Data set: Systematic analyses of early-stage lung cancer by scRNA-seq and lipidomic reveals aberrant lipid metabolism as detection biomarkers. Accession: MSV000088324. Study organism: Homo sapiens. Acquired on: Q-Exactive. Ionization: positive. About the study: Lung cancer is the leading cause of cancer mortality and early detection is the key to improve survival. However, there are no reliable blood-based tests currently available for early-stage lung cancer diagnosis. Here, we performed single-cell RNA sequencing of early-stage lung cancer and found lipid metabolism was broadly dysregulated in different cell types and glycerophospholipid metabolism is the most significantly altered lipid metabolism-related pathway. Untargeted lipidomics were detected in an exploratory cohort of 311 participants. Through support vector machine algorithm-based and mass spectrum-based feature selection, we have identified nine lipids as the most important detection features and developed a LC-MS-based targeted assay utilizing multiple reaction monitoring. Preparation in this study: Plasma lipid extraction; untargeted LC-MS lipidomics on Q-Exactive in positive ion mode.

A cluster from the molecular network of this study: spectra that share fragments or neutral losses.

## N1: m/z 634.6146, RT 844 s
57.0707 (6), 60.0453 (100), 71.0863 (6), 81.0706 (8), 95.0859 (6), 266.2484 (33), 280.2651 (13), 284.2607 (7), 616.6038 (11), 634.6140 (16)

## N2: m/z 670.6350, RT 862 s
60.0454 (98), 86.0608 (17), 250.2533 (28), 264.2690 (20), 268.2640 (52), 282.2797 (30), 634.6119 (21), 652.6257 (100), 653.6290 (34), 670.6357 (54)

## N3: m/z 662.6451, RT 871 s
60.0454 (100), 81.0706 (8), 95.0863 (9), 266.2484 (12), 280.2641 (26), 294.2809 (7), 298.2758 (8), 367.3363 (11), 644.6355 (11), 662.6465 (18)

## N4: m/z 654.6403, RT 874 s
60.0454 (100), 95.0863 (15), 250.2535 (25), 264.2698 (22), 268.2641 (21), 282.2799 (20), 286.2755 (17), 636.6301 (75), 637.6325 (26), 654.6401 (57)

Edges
N2 = N4 +O (15.9948)
N4 = N1 +H4O (20.0256)
N3 = N1 +C2H4 (28.0305)

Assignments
N2: Likely formula C41H83NO5 ([M+H]+, ion C41H84NO5+).
N4: Likely formula C41H83NO4 ([M+H]+, ion C41H84NO4+). Class: Sphingolipids.
N1: Assigned ions: 616.6038 C41H78NO2+, 280.2651 C18H34NO+, 266.2484 C17H32NO+, 60.0453 C2H6NO+. Level 4: C41H79NO3 | [M+H]+.
N3: Likely formula C43H83NO3 ([M+H]+, ion C43H84NO3+). Class: Sphingolipids.
